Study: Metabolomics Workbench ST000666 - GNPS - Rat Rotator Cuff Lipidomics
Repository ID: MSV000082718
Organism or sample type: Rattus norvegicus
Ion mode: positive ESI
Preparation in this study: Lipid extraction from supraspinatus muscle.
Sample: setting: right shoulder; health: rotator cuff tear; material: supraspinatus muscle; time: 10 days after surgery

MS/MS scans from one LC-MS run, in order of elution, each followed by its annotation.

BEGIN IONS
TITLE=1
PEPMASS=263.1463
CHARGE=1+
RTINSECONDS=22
90.055 121 C3H8NO2+ loss of C5H11N5O2
132.077 999 C4H10N3O2+ loss of C4H9N3O2
241.131 65
258.111 40
END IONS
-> Composition C8H19N6O4+; not identified further. Class: Carboxylic acids and derivatives. (p = 1.00)

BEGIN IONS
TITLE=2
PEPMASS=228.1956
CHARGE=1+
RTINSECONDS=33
55.058 493
67.057 575
69.071 139
71.050 59 C4H7O+ loss of C9H19NO
79.057 185
81.073 349
83.088 271
85.068 83
93.070 94 C7H9+ loss of C6H17NO2
95.086 738 C7H11+ loss of C6H15NO2
97.066 96
97.102 127 C7H13+ loss of C6H13NO2
105.069 40 C8H9+ loss of C5H17NO2
109.102 321 C8H13+ loss of C5H13NO2
113.099 53
119.084 65
123.083 67
123.117 78 C9H15+ loss of C4H11NO2
133.099 210
135.119 99
137.095 126
141.091 125 C8H13O2+ loss of C5H13N
147.118 261 C11H15+ loss of C2H11NO2
149.132 155 C11H17+ loss of C2H9NO2
151.148 253 C11H19+ loss of C2H7NO2
165.131 51
165.166 51
175.148 999 C13H19+ loss of 2 H2O + NH3
193.159 632 C13H21O+ loss of H2O + NH3
210.184 72
211.169 356 C13H23O2+ loss of NH3
228.196 847 C13H26NO2+ (precursor)
END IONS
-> Composition C13H26NO2+; not identified further. Class: Fatty Acyls. (p = 1.00)

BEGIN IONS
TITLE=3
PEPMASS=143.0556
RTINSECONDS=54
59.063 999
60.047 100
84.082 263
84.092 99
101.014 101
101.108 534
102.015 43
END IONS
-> No confident match or formula.

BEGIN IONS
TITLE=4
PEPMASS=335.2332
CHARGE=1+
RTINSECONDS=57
59.064 294
161.096 395 C11H13O+ loss of C8H18N2O2
165.055 199 C9H9O3+ loss of C10H22N2
175.111 86 C12H15O+ loss of C7H16N2O2
179.107 181 C11H15O2+ loss of C8H16N2O
203.106 291 C13H15O2+ loss of C6H16N2O
221.117 999 C13H17O3+ loss of C6H14N2
277.181 152 C17H25O3+ loss of C2H6N2
294.206 323 C17H28NO3+ loss of C2H3N
294.242 42
335.236 138 C19H31N2O3+ (precursor)
END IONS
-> Composition C19H31N2O3+; not identified further. This ion alone may not settle the call. (p = 0.95)

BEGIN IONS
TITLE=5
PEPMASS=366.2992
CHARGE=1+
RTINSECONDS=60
137.046 113
137.096 48 C9H13O+
151.112 148 C10H15O+
233.191 98 C16H25O+ loss of C6H15NO2
247.206 66 C17H27O+ loss of C5H13NO2
282.185 37
303.271 91
313.254 56 C22H33O+ loss of 2 H2O + NH3
331.263 492 C22H35O2+ loss of H2O + NH3
348.290 707 C22H38NO2+ loss of H2O
349.275 915 C22H37O3+ loss of NH3
366.301 999 C22H40NO3+ (precursor)
END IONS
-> Composition C22H40NO3+; not identified further. (p = 1.00).
Ranked candidates for C22H36O3 [M+NH4]+: Anacardic acid, CCCCCCCCCCCCCCCc1cccc(O)c1C(=O)O 30%; 12,15-Epoxy-13,14-dimethyleicosa-10,12,14-trienoic acid, CCCCCc1oc(C=CCCCCCCCCC(=O)O)c(C)c1C 3%; not listed 67%

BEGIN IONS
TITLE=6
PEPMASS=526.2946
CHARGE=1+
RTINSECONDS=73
184.073 69 C5H15NO4P+
385.275 999 C25H37O3+ loss of C2H8NO4P
494.323 314
526.293 576 C27H45NO7P+ (precursor)
END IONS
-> Composition C27H45NO7P+; not identified further. Class: Glycerophospholipids. (p = 1.00)

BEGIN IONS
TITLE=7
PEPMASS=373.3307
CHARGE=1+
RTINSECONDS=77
57.074 77
59.064 64
69.073 122
71.087 69
83.086 113 C6H11+
125.131 61
141.126 68 C9H17O+
163.152 76
165.128 61 C11H17O+
175.148 83 C13H19+ loss of C9H26O4
193.159 57 C13H21O+ loss of C9H24O3
195.037 966
213.185 155 C13H25O2+ loss of C9H20O2
221.192 89
234.993 50
235.207 73
271.945 94
291.203 74
291.227 104
291.251 64
301.290 107 C22H37+ loss of H8O4
309.315 151 C21H41O+ loss of CH2O2 + H2O
310.997 67
319.300 337 C22H39O+ loss of 3 H2O
329.007 277
336.297 74
337.312 826 C22H41O2+ loss of 2 H2O
338.313 140
353.330 87
355.225 102
355.321 999 C22H43O3+ loss of H2O
355.369 77
356.328 51
371.054 719
371.284 114
373.332 119 C22H45O4+ (precursor)
END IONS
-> Composition C22H45O4+; not identified further. (p = 0.96).
Ranked candidates for C22H44O4 [M+H]+: 13,14-dihydroxy-docosanoic acid, CCCCCCCCC(O)C(O)CCCCCCCCCCCC(=O)O 7%; not listed 93%

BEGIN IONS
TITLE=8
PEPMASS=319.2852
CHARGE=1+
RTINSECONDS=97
57.072 221
59.063 225
71.086 432 C5H11+
89.061 89
113.130 52
151.097 999 C6H15O4+ loss of C12H24
319.282 611 C18H39O4+ (precursor)
END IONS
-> Ion C18H39O4+, likely [M+H]+ of C18H38O4; structure open. Class: Organooxygen compounds. (p = 0.94).
Ranked candidates for C18H38O4 [M+H]+: Triethylene Glycol Monododecyl Ether, CCCCCCCCCCCCOCCOCCOCCO 30%; 2-[2-[2-(10-methylundecoxy)ethoxy]ethoxy]ethanol, CC(C)CCCCCCCCCOCCOCCOCCO 5%; 2-[2-[2-(7-methylundecoxy)ethoxy]ethoxy]ethanol, CCCCC(C)CCCCCCOCCOCCOCCO 4%; 2-[2-[2-(6-methylundecoxy)ethoxy]ethoxy]ethanol, CCCCCC(C)CCCCCOCCOCCOCCO 4%; 2-[2-[2-(2-methylundecoxy)ethoxy]ethoxy]ethanol, CCCCCCCCCC(C)COCCOCCOCCO 4%; not listed 53%

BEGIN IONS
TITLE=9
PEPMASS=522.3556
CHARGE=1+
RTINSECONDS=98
184.073 999 C5H15NO4P+
478.328 75 C24H49NO6P+ loss of C2H4O
496.340 222 C24H51NO7P+ loss of C2H2
522.356 965 C26H53NO7P+ (precursor)
END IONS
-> Composition C26H53NO7P+; not identified further. (p = 0.99)

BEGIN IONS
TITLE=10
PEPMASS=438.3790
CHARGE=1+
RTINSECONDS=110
177.111 49
239.149 287 C10H23O6+ loss of C13H29N
421.353 999 C23H49O6+ loss of NH3
435.381 274
438.379 563 C23H52NO6+ (precursor)
END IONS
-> Ion C23H52NO6+, likely [M+NH4]+ of C23H48O6; structure open. Class: Organooxygen compounds. (p = 0.95).
Ranked candidates for C23H48O6 [M+NH4]+: 2-[2-[2-[2-(2-tridecoxyethoxy)ethoxy]ethoxy]ethoxy]ethanol, CCCCCCCCCCCCCOCCOCCOCCOCCOCCO 30%; CCCCCCC(C)CCCCCOCCOCCOCCOCCOCCO (in silico) 3%; not listed 67%

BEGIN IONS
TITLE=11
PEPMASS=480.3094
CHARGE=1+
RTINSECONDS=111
283.176 67
308.298 43
339.289 999 C21H39O3+ loss of C2H8NO4P
421.353 203
438.381 126
451.365 288
462.300 172 C23H45NO6P+ loss of H2O
468.389 341
480.311 961 C23H47NO7P+ (precursor)
END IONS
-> Lipid: LPE 18:1 (C23H46NO7P, [M+H]+). The chain is known only by its carbons and double bonds.

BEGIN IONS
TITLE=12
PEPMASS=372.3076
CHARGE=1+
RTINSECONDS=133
81.072 42
95.086 41 C7H11+
147.117 46 C11H15+
149.133 45 C11H17+
161.133 81 C12H17+
163.148 60 C12H19+
175.148 70 C13H19+ loss of C8H23NO4
195.036 67
196.039 68
245.227 519 C18H29+ loss of C3H13NO4
263.238 892 C18H31O+ loss of C3H11NO3
283.264 675 C18H35O2+ loss of C3H7NO2
313.206 90
337.274 999 C21H37O3+ loss of H2O + NH3
355.284 712 C21H39O4+ loss of NH3
355.321 128
END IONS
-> Lipid MG 18:2 (C21H38O4, [M+NH4]+); chains and positions are not fixed. (p = 0.94)

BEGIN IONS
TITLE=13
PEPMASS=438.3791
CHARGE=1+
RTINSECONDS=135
89.060 45
177.112 47
239.149 265 C10H23O6+ loss of C13H29N
266.287 40
295.194 43
296.198 100
313.206 95
314.208 159
378.200 108
421.352 999 C23H49O6+ loss of NH3
438.379 569 C23H52NO6+ (precursor)
END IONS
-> Ion C23H52NO6+, likely [M+NH4]+ of C23H48O6; structure open. (p = 0.96).
Ranked candidates for C23H48O6 [M+NH4]+: 2-[2-[2-[2-(2-tridecoxyethoxy)ethoxy]ethoxy]ethoxy]ethanol, CCCCCCCCCCCCCOCCOCCOCCOCCOCCO 30%; not listed 70%

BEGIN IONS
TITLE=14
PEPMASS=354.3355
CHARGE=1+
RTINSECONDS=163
55.059 48
67.057 42
69.072 75
81.070 63 C6H9+
83.087 84 C6H11+
95.087 65
97.101 83 C7H13+
109.102 50 C8H13+
111.116 46 C8H15+
135.117 48 C10H15+
147.117 70 C11H15+
149.132 54 C11H17+
161.131 62
163.149 61 C12H19+ loss of C10H25NO2
175.148 64 C13H19+ loss of C9H25NO2
184.167 37
189.164 50 C14H21+ loss of C8H23NO2
193.157 77
205.195 41
211.168 41 C13H23O2+ loss of C9H21N
212.202 111 C13H26NO+ loss of C9H18O
226.215 44
228.196 98 C13H26NO2+ loss of C9H18
231.222 45
235.206 53
247.244 67
254.250 38
265.250 67
282.280 487 C18H36NO+ loss of C4H8O
295.041 44
301.290 233 C22H37+ loss of 2 H2O + NH3
319.301 666 C22H39O+ loss of H2O + NH3
336.326 919 C22H42NO+ loss of H2O
337.310 162 C22H41O2+ loss of NH3
354.337 999 C22H44NO2+ (precursor)
END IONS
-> Composition C22H44NO2+; not identified further. (p = 0.99)

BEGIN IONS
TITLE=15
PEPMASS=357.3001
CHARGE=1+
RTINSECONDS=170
55.057 61
59.063 64
67.057 48
95.086 54 C7H11+
121.100 64
135.116 129 C10H15+
149.131 170
151.150 41
163.149 73 C12H19+ loss of C9H22O4
165.162 68
177.164 55 C13H21+ loss of C8H20O4
247.242 557 C18H31+ loss of C3H10O4
256.966 46
265.252 948 C18H33O+ loss of C3H8O3
273.000 43
283.262 141 C18H35O2+ loss of C3H6O2
292.989 44
339.290 999 C21H39O3+ loss of H2O
357.299 664 C21H41O4+ (precursor)
END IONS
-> Composition C21H41O4+; not identified further. Class: Glycerolipids. (p = 1.00)

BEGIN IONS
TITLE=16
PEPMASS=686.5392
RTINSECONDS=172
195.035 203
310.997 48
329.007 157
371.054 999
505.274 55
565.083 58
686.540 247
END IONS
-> No confident match or formula.

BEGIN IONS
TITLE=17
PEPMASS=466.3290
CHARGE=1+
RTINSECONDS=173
294.316 343 C20H40N+ loss of C3H9O6P
311.294 33 C20H39O2+ loss of C3H10NO4P
312.326 158 C20H42NO+ loss of C3H7O5P
392.292 37 C20H43NO4P+ loss of C3H6O2
423.286 15 C21H44O6P+ loss of C2H5N
430.389 43
448.318 146 C23H47NO5P+ loss of H2O
466.329 999 C23H49NO6P+ (precursor)
END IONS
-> Composition C23H49NO6P+; not identified further. (p = 1.00)

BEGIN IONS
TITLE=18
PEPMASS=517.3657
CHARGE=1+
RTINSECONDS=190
149.074 92 C5H13N2OS+
239.237 46 C16H31O+
261.126 51
310.274 253 C19H36NO2+
387.305 999 C21H43N2O2S+ loss of C6H10O3
499.357 655 C27H51N2O4S+ loss of H2O
517.367 229 C27H53N2O5S+ (precursor)
END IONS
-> Ion C27H53N2O5S+, likely [M+H]+ of C27H52N2O5S; structure open. Class: Fatty Acyls. (p = 0.95).
Ranked candidates for C27H52N2O5S [M+H]+: CCCCCCCCCCCCCCCC(=O)SCCNC(=O)CCNC(=O)C(O)C(C)(C)CO (in silico) 17%; not listed 83%
